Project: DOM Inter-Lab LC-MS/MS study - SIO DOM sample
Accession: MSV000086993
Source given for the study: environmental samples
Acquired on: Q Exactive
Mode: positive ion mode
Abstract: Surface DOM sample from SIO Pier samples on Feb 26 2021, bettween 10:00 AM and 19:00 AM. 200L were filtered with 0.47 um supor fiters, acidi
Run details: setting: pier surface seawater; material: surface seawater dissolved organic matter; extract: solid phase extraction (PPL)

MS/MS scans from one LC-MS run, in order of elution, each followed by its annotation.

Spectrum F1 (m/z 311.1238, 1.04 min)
203.1180 26 C12H15N2O+
229.0982 34
231.1124 95 C13H15N2O2+ (CH4O4 lost)
233.0922 26 C12H13N2O3+ (C2H6O3 lost)
247.1076 76 C13H15N2O3+ (CH2O2 + H2O lost)
249.1228 42 C13H17N2O3+ (CH2O3 lost)
265.1183 55 C13H17N2O4+ (CH2O2 lost)
265.1553 22
267.1345 24 C13H19N2O4+ (CO2 lost)
275.1028 148 C14H15N2O4+ (2 H2O lost)
293.0805 22
293.1132 493 C14H17N2O5+ (H2O lost)
294.1020 28
311.1239 999 precursor
Ion C14H19N2O6+, likely [M+H]+ of C14H18N2O6; structure open.
Candidates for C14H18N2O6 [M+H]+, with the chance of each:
  O=C(O)CCCNC1=CC(=O)C(NCCCC(=O)O)=CC1=O, p=0.14
  O=C(O)CCCCNC=CC1=CC(C(=O)O)=NC(C(=O)O)C1 (in silico), p=0.06
  other, p=0.80

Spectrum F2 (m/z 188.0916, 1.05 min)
82.0652 44 C5H8N+
83.0493 208 C5H7O+
84.0445 907 C4H6NO+
85.0285 56 C4H5O2+
86.0601 46 C4H8NO+
98.0600 32
110.0601 88 C6H8NO+ (C2H6O3 lost)
111.0441 242 C6H7O2+ (C2H7NO2 lost)
126.0549 999 C6H8NO2+ (C2H6O2 lost)
128.0706 298 C6H10NO2+ (C2H4O2 lost)
146.0812 47 C6H12NO3+ (C2H2O lost)
152.0705 69 C8H10NO2+ (2 H2O lost)
170.0812 231 C8H12NO3+ (H2O lost)
188.0915 116 precursor
Composition C8H14NO4+; not identified further. May be an in-source fragment.

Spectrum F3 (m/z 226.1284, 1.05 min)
81.0337 139 C5H5O+
85.0285 604 C4H5O2+
87.0440 199 C4H7O2+
97.0284 164 C5H5O2+
99.0441 372 C5H7O2+
124.0757 162
127.0389 667 C6H7O3+ (C2H13NO3 lost)
129.0546 137 C6H9O3+ (C2H11NO3 lost)
141.0543 141 C7H9O3+ (CH11NO3 lost)
145.0495 999 C6H9O4+ (C2H11NO2 lost)
159.0651 501 C7H11O4+ (CH9NO2 lost)
177.0758 684 C7H13O5+ (CH7NO lost)
208.0593 160
208.0943 139
Ion C8H20NO6+, likely [M+NH4]+ of C8H16O6; structure open. Class: Organooxygen compounds.

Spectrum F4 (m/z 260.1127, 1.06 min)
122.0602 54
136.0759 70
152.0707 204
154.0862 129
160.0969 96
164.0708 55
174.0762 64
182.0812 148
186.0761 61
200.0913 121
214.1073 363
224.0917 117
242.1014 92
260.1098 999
No annotation.

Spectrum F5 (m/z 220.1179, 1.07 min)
82.0652 37
83.0493 139 C5H7O+
84.0445 539 C4H6NO+
86.0602 57 C4H8NO+
110.0601 133 C6H8NO+
111.0441 206 C6H7O2+
114.0550 36
126.0550 999 C6H8NO2+ (C3H10O3 lost)
128.0706 324 C6H10NO2+ (C3H8O3 lost)
146.0811 70 C6H12NO3+ (C3H6O2 lost)
152.0706 97 C8H10NO2+ (CH8O3 lost)
170.0811 350 C8H12NO3+ (CH6O2 lost)
188.0917 270 C8H14NO4+ (CH4O lost)
202.1078 51 C9H16NO4+ (H2O lost)
Ion C9H18NO5+, likely [M+H]+ of C9H17NO5; structure open. Class: Organooxygen compounds.

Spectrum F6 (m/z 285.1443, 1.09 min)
195.1129 20 C10H15N2O2+ (C3H6O3 lost)
197.0923 155 C9H13N2O3+ (C4H8O2 lost)
208.0604 27 C10H10NO4+ (C3H11NO lost)
221.0916 22 C11H13N2O3+ (C2H8O2 lost)
222.0765 21 C11H12NO4+ (C2H9NO lost)
223.1085 19 C11H15N2O3+ (C2H6O2 lost)
226.1310 76 C11H18N2O3+•
239.1036 40 C11H15N2O4+ (C2H6O lost)
241.0822 92 C10H13N2O5+ (C3H8 lost)
267.0976 70
267.1347 48 C13H19N2O4+ (H2O lost)
268.0812 32
270.1208 95 C12H18N2O5+•
285.1450 999 precursor
Ion C13H21N2O5+, likely [M+H]+ of C13H20N2O5; structure open. Class: Carboxylic acids and derivatives.
Candidates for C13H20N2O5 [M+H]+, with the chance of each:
  Palythene, CC=CNC1=C(OC)C(=NCC(=O)O)CC(O)(CO)C1, p=0.15
  other, p=0.85

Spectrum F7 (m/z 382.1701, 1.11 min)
99.0445 99 C5H7O2+
111.0442 180 C6H7O2+
126.0550 447 C6H8NO2+
138.0550 999 C7H8NO2+
144.0654 227 C6H10NO3+
160.0973 96 C7H14NO3+
168.0654 344 C8H10NO3+
186.0760 369 C8H12NO4+
204.0866 541 C8H14NO5+
339.1668 150
364.1006 159
364.1465 112
365.0936 171
365.1378 185
Ion C15H28NO10+, likely [M+H]+ of C15H27NO10; structure open. Class: Organooxygen compounds.

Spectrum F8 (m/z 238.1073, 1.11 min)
85.0286 45 C4H5O2+
87.0442 46 C4H7O2+
99.0441 83 C5H7O2+
124.0757 146 C7H10NO+
143.0702 60 C7H11O3+ (C5H5NO lost)
153.0544 52 C8H9O3+ (C4H7NO lost)
171.0652 141 C8H11O4+ (C4H5N lost)
178.0862 307 C10H12NO2+ (C2H4O2 lost)
192.0653 45 C10H10NO3+ (C2H6O lost)
192.1016 53 C11H14NO2+ (CH2O2 lost)
220.0611 63
220.0968 183 C12H14NO3+ (H2O lost)
220.1317 68
238.1075 999 precursor
Composition C12H16NO4+; not identified further.

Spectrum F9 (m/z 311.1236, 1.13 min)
110.0599 25 C6H8NO+
122.0712 40
231.1128 29 C13H15N2O2+ (CH4O4 lost)
247.1083 56 C13H15N2O3+ (CH2O2 + H2O lost)
249.1227 56 C13H17N2O3+ (CH2O3 lost)
265.1186 90 C13H17N2O4+ (CH2O2 lost)
267.1338 23 C13H19N2O4+ (CO2 lost)
275.1029 96 C14H15N2O4+ (2 H2O lost)
276.0885 29
293.0768 100
293.1135 338 C14H17N2O5+ (H2O lost)
293.1511 39
294.1003 48
311.1252 999 precursor
Ion C14H19N2O6+, likely [M+H]+ of C14H18N2O6; structure open.

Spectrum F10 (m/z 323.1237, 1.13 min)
85.0285 21 C4H5O2+
205.0973 26 C11H13N2O2+
219.1499 36
259.1080 23 C14H15N2O3+ (CH2O2 + H2O lost)
261.1236 102 C14H17N2O3+ (CH2O3 lost)
261.1595 19
277.1178 39 C14H17N2O4+ (CH2O2 lost)
279.1338 38 C14H19N2O4+ (CO2 lost)
279.1707 24
287.1024 49 C15H15N2O4+ (2 H2O lost)
305.1134 207 C15H17N2O5+ (H2O lost)
305.1506 42
306.0993 43
323.1244 999 precursor
Composition C15H19N2O6+; not identified further.

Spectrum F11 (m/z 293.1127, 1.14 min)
85.0285 24 C4H5O2+
99.0441 18 C5H7O2+
111.0438 17 C6H7O2+
139.0386 20 C7H7O3+
215.0810 28 C12H11N2O2+ (C2H6O3 lost)
231.1129 136 C13H15N2O2+ (CH2O3 lost)
235.0713 22 C11H11N2O4+ (C3H6O lost)
247.1078 30 C13H15N2O3+ (CH2O2 lost)
247.1441 29
249.1233 336 C13H17N2O3+ (CO2 lost)
257.0919 29 C14H13N2O3+ (2 H2O lost)
275.1027 116 C14H15N2O4+ (H2O lost)
275.1384 33
293.1138 999 precursor
Composition C14H17N2O5+; not identified further.

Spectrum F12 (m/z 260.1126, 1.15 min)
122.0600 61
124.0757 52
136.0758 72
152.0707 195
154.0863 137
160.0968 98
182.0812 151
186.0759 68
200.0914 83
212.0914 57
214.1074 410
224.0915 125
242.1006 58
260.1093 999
Unassigned.

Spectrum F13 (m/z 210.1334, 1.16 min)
83.0492 153 C5H7O+
85.0285 999 C4H5O2+
85.0649 154 C5H9O+
87.0441 280 C4H7O2+
99.0441 219 C5H7O2+
101.0597 105 C5H9O2+
111.0441 121 C6H7O2+ (C2H13NO3 lost)
115.0753 67 C6H11O2+ (C2H9NO3 lost)
129.0545 89 C6H9O3+ (C2H11NO2 lost)
143.0702 173 C7H11O3+ (CH9NO2 lost)
161.0808 446 C7H13O4+ (CH7NO lost)
164.0706 67
192.0652 125
192.1006 65
Ion C8H20NO5+, likely [M+NH4]+ of C8H16O5; structure open. Class: Organooxygen compounds.

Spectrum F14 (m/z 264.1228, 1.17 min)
83.0492 23
104.0707 21
111.0441 37 C6H7O2+
128.0706 27 C6H10NO2+
134.0813 20
144.0655 655 C6H10NO3+
155.0341 56 C7H7O4+
190.0709 93
214.1078 16
218.1167 26
232.1176 35
246.1138 26
246.1524 17
264.1237 999 precursor
Composition C14H18NO4+; not identified further.

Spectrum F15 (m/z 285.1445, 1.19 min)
138.0547 10 C7H8NO2+
195.1126 22 C10H15N2O2+ (C3H6O3 lost)
197.0921 228 C9H13N2O3+ (C4H8O2 lost)
221.0926 12 C11H13N2O3+ (C2H8O2 lost)
222.0754 13 C11H12NO4+ (C2H9NO lost)
226.1314 106 C11H18N2O3+•
239.1028 30 C11H15N2O4+ (C2H6O lost)
241.0818 132 C10H13N2O5+ (C3H8 lost)
245.1125 14 C10H17N2O5+ (C3H4 lost)
267.0971 25
267.1346 35 C13H19N2O4+ (H2O lost)
268.0817 10
270.1211 123 C12H18N2O5+•
285.1447 999 precursor
[M+H]+ of C13H20N2O5: Palythene, CC=CNC1=C(OC)C(=NCC(=O)O)CC(O)(CO)C1. Class: Carboxylic acids and derivatives.
Candidates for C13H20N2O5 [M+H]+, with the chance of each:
  Palythene, CC=CNC1=C(OC)C(=NCC(=O)O)CC(O)(CO)C1, p=0.95
  other, p=0.05

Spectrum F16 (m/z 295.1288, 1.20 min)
84.0809 98 C5H10N+
85.0842 30
120.0807 30 C8H10N+
129.1023 29 C6H13N2O+
147.0765 21 C5H11N2O3+
233.1286 37 C13H17N2O2+ (CH2O3 lost)
235.1084 25 C12H15N2O3+ (C2H4O2 lost)
249.1239 42 C13H17N2O3+ (CH2O2 lost)
259.1086 37 C14H15N2O3+ (2 H2O lost)
265.1286 22
277.0821 136
277.1184 194 C14H17N2O4+ (H2O lost)
278.1042 30
295.1303 999 precursor
Composition C14H19N2O5+; not identified further.

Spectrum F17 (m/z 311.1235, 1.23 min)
86.0965 62 C5H12N+
122.0713 75
168.1019 71 C9H14NO2+
207.0771 48 C10H11N2O3+
247.1082 53 C13H15N2O3+ (CH2O2 + H2O lost)
247.1437 37
249.1226 46 C13H17N2O3+ (CH2O3 lost)
265.1181 70 C13H17N2O4+ (CH2O2 lost)
275.1028 186 C14H15N2O4+ (2 H2O lost)
293.0761 44
293.1125 365 C14H17N2O5+ (H2O lost)
293.1495 44
294.0990 58
311.1246 999 precursor
Ion C14H19N2O6+, likely [M+H]+ of C14H18N2O6; structure open.

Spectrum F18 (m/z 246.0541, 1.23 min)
95.0494 25 C6H7O+
95.0604 127 C5H7N2+
97.0760 41 C5H9N2+
98.0602 25 C5H8NO+
109.0762 32 C6H9N2+
111.0442 29 C6H7O2+
111.0553 110 C5H7N2O+
138.1026 252 C7H12N3+
140.0706 37 C7H10NO2+
152.0817 42 C7H10N3O+ (CH2O3S lost)
182.0816 26
200.0488 498 C7H10N3O2S+ (CH2O2 lost)
218.0596 29 C7H12N3O3S+ (CO lost)
246.0545 999 precursor
Ion formula probably C8H12N3O4S+.

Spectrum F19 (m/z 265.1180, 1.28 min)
86.0965 14
144.0658 28 C6H10NO3+
145.0691 38
202.0860 14
204.1024 31 C12H14NO2+ (CH3NO2 lost)
205.0974 15
219.1133 29 C12H15N2O2+ (CH2O2 lost)
221.1280 24 C12H17N2O2+ (CO2 lost)
229.0979 16
230.0816 26 C13H12NO3+ (H2O + NH3 lost)
247.0726 21
247.1077 499 C13H15N2O3+ (H2O lost)
248.0910 20
265.1194 999 precursor
Composition C13H17N2O4+; not identified further.

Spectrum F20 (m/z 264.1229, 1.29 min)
84.0446 24 C4H6NO+
98.0600 20 C5H8NO+
104.0705 22 C4H10NO2+
111.0442 21 C6H7O2+
126.0548 28 C6H8NO2+
128.0702 23 C6H10NO2+
144.0655 281 C6H10NO3+
190.0710 42
214.1083 20 C10H16NO4+ (C4H2 lost)
218.1174 28 C13H16NO2+ (CH2O2 lost)
229.0712 24
232.1173 38
246.1117 53 C14H16NO3+ (H2O lost)
264.1237 999 precursor
Composition C14H18NO4+; not identified further.

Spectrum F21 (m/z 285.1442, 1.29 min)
138.0553 7 C7H8NO2+
179.0813 6 C9H11N2O2+
195.1128 18 C10H15N2O2+ (C3H6O3 lost)
197.0919 249 C9H13N2O3+ (C4H8O2 lost)
226.1311 122 C11H18N2O3+•
239.1030 21 C11H15N2O4+ (C2H6O lost)
239.1368 6
241.0816 164 C10H13N2O5+ (C3H8 lost)
245.1123 11
249.1234 5
267.0977 8
267.1346 12 C13H19N2O4+ (H2O lost)
270.1208 139 C12H18N2O5+•
285.1443 999 precursor
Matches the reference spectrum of Palythene. Formula C13H20N2O5, ion [M+H]+, structure CC=CNC1=C(OC)C(=NCC(=O)O)CC(O)(CO)C1. Alternative with the same formula: CCC=NC1=C(OC)C(=NCC(=O)O)CC(O)(CO)C1. (Carboxylic acids and derivatives)

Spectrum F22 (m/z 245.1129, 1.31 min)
88.0757 85 C4H10NO+
95.0492 67 C6H7O+
99.0440 78 C5H7O2+
127.0754 60 C7H11O2+
136.0394 53 C7H6NO2+
140.0705 54 C7H10NO2+
144.0656 165 C6H10NO3+
146.0809 46 C6H12NO3+ (C4H5NO2 lost)
181.0970 95 C9H13N2O2+ (CH2O2 + H2O lost)
185.0921 252 C8H13N2O3+ (C2H4O2 lost)
186.0762 91 C8H12NO4+ (C2H5NO lost)
203.1025 999 C8H15N2O4+ (C2H2O lost)
227.1027 44 C10H15N2O4+ (H2O lost)
245.1152 237 precursor
Composition C10H17N2O5+; not identified further.

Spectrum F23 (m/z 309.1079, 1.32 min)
124.1120 16 C8H14N+
219.1133 16 C12H15N2O2+ (C2H2O4 lost)
245.0932 27
247.1088 21
255.0766 60 C14H11N2O3+ (3 H2O lost)
263.1024 34 C13H15N2O4+ (CH2O2 lost)
265.1186 18 C13H17N2O4+ (CO2 lost)
273.0870 267 C14H13N2O4+ (2 H2O lost)
273.1214 15
291.0974 327 C14H15N2O5+ (H2O lost)
291.1335 86
292.0849 17
292.1195 17
309.1081 999 precursor
Composition C14H17N2O6+; not identified further.

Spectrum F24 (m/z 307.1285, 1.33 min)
83.0492 11 C5H7O+
243.1125 14 C14H15N2O2+ (CH2O2 + H2O lost)
245.0910 12 C13H13N2O3+ (C2H6O2 lost)
245.1286 28 C14H17N2O2+ (CH2O3 lost)
261.0869 12 C13H13N2O4+ (C2H6O lost)
261.1232 26 C14H17N2O3+ (CH2O2 lost)
263.1398 17 C14H19N2O3+ (CO2 lost)
263.1768 11
271.1078 24 C15H15N2O3+ (2 H2O lost)
279.1339 12 C14H19N2O4+ (CO lost)
289.0824 27
289.1182 160 C15H17N2O4+ (H2O lost)
289.1532 15
307.1292 999 precursor
Composition C15H19N2O5+; not identified further.

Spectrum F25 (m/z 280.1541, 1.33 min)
101.0597 9 C5H9O2+
113.0598 28 C6H9O2+
131.0701 17 C6H11O3+
141.0543 9 C7H9O3+
216.1020 9 C13H14NO2+ (C2H8O2 lost)
216.1379 22 C14H18NO+ (CH2O2 + H2O lost)
220.1332 10 C13H18NO2+ (C2H4O2 lost)
227.0914 12
234.1458 15
244.0966 11
262.1043 26
262.1456 12
263.1058 10
280.1545 999 precursor
Composition C15H22NO4+; not identified further.

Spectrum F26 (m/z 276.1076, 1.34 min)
84.0445 38
96.0443 51 C5H6NO+
98.0601 54 C5H8NO+
109.0284 30
126.0550 173 C6H8NO2+
138.0550 999 C7H8NO2+
144.0655 203 C6H10NO3+
168.0655 176 C8H10NO3+
186.0759 140 C8H12NO4+ (C3H6O3 lost)
Composition C11H18NO7+; not identified further. Class: Organooxygen compounds.

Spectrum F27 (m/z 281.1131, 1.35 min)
120.0808 550 C8H10N+
123.0791 65
195.0770 65 C9H11N2O3+ (C4H6O2 lost)
196.0842 44
219.1137 65 C12H15N2O2+ (CH2O3 lost)
235.1079 66 C12H15N2O3+ (CH2O2 lost)
237.1221 45
245.0927 57 C13H13N2O3+ (2 H2O lost)
245.1292 64
263.0661 75
263.1025 276 C13H15N2O4+ (H2O lost)
263.1390 126
264.0862 58 C13H14NO5+ (NH3 lost)
281.1142 999 precursor
Ion C13H17N2O5+, likely [M+H]+ of C13H16N2O5; structure open.

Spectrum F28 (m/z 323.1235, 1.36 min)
85.0285 23 C4H5O2+
175.1190 25
259.1078 41 C14H15N2O3+ (CH2O2 + H2O lost)
260.0911 27 C14H14NO4+ (CH5NO2 lost)
261.1237 63 C14H17N2O3+ (CH2O3 lost)
277.1174 80 C14H17N2O4+ (CH2O2 lost)
278.1037 23
279.1342 52 C14H19N2O4+ (CO2 lost)
287.1029 80 C15H15N2O4+ (2 H2O lost)
305.0777 27
305.1132 323 C15H17N2O5+ (H2O lost)
305.1496 58
306.0991 58
323.1245 999 precursor
Composition C15H19N2O6+; not identified further.

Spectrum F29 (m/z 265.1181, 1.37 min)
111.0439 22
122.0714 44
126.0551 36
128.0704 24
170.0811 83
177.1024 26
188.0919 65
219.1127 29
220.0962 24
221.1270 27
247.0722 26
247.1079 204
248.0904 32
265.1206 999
Unassigned.

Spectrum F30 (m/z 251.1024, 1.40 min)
86.0964 11
101.0597 28 C5H9O2+
123.0804 35
146.0963 9 C10H12N+
161.1072 118 C10H13N2+ (C2H2O4 lost)
174.0765 9 C7H12NO4+ (C5H3N lost)
189.1021 79 C11H13N2O+ (CH2O3 lost)
190.0859 10 C11H12NO2+ (CH3NO2 lost)
205.0978 15 C11H13N2O2+ (CH2O2 lost)
207.1122 25 C11H15N2O2+ (CO2 lost)
233.0922 137 C12H13N2O3+ (H2O lost)
233.1279 41
234.0760 20 C12H12NO4+ (NH3 lost)
251.1027 999 precursor
Composition C12H15N2O4+; not identified further.
